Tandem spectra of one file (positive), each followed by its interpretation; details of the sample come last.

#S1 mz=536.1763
147.0437: 100 <C9H7O2+>; 164.0703: 29 <C9H10NO2+>; 123.0436: 9 <C7H7O2+>; 165.0542: 8 <C9H9O3+>
291.0871: 8; 206.0817: 6; 267.0861: 4 <C13H15O6+>; 122.0601: 4 <C7H8NO+>
249.0749: 4 <C13H13O5+>
Composition C25H30NO12+; not identified further. Retention time: 6.3 min.

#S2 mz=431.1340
269.0807: 100 <C16H13O4+ loss of C6H10O5>; 177.0543: 45 <C10H9O3+>; 145.0278: 14 <C9H5O2+>; 251.1256: 11
269.1359: 6; 203.0530: 4; 413.1791: 4; 269.0474: 4
Ion C22H23O9+, likely [M+H]+ of C22H22O9; structure open. Retention time: 6.4 min.
Candidates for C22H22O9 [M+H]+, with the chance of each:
Ononin, COc1ccc(-c2coc3cc(OC4OC(CO)C(O)C(O)C4O)ccc3c2=O)cc1 (0.30)
COc1ccc2c(=O)c(-c3ccc(OC4OC(CO)C(O)C(O)C4O)cc3)coc2c1 (0.03)
other (0.67)

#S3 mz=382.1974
86.0961: 100 <C5H12N+>; 157.1335: 88 <C8H17N2O+>; 152.0706: 39 <C8H10NO2+>; 181.0497: 28 <C9H9O4+>
198.0764: 18 <C9H12NO4+ loss of C9H16N2O2>; 139.0387: 12 <C7H7O3+>; 135.0437: 5 <C8H7O2+>
Ion C18H28N3O6+, likely [M+H]+ of C18H27N3O6; structure open. Retention time: 6.4 min.

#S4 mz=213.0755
121.0279: 100 <C7H5O2+ loss of C3H8O3>; 111.0434: 12 <C6H7O2+ loss of C4H6O3>; 167.0328: 9 <C8H7O4+ loss of C2H6O>; 149.1524: 7
208.2146: 6; 141.0385: 5
Ion C10H13O5+, likely [M+H]+ of C10H12O5; structure open. Retention time: 6.3 min.
Candidates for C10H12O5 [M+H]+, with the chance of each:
2,3-dihydroxypropyl 2-hydroxybenzoate, O=C(OCC(O)CO)c1ccccc1O (0.10)
2,3-dihydroxypropyl 4-hydroxybenzoate, O=C(OCC(O)CO)c1ccc(O)cc1 (0.04)
other (0.86)

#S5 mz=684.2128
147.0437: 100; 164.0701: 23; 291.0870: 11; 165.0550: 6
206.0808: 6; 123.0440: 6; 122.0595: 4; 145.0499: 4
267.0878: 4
No confident match or formula. Retention time: 6.7 min.

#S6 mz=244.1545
85.0280: 100 <C4H5O2+ loss of C8H17NO2>; 83.0488: 23 <C5H7O+ loss of C7H15NO3>; 101.0587: 7 <C5H9O2+ loss of C7H13NO2>; 153.9941: 6
107.8645: 6
Composition C12H22NO4+; not identified further. Retention time: 6.5 min.

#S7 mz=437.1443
139.0386: 100 <C7H7O3+>; 149.0595: 65 <C9H9O2+>; 203.0526: 16; 128.8919: 6
177.9665: 5; 194.8837: 5; 123.9810: 5
Composition C21H25O10+; not identified further. Likely class: Flavonoids. Retention time: 6.8 min.
Candidates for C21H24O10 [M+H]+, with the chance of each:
epiafzelechin 3-o-beta-d-allopyranoside, OCC1OC(OC2Cc3c(O)cc(O)cc3OC2c2ccc(O)cc2)C(O)C(O)C1O (0.07)
OCC1OC(Oc2cc(O)c3c(c2)OC(c2ccc(O)cc2)C(O)C3)C(O)C(O)C1O (0.04)
other (0.89)

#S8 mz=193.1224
135.0437: 100 <C8H7O2+ loss of C4H10>; 107.0487: 22 <C7H7O+ loss of C5H10O>; 142.9776: 7; 118.9542: 6
154.8536: 6
Composition C12H17O2+; not identified further. Retention time: 6.4 min.
Candidates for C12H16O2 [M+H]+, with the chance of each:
Benzyl isovalerate, CC(C)CC(=O)OCc1ccccc1 (0.14)
other (0.86)

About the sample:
Sample origin: Sorghum bicolor
Acquired on: Orbitrap Fusion
Study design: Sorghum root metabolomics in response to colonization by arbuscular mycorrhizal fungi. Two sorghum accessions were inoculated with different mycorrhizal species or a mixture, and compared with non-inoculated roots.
Run details: material: root; strain: accession PI56; method: HSS T3 reversed-phase LC, positive ESI, Orbitrap Fusion
Study: Sorghum Root Metabolomics
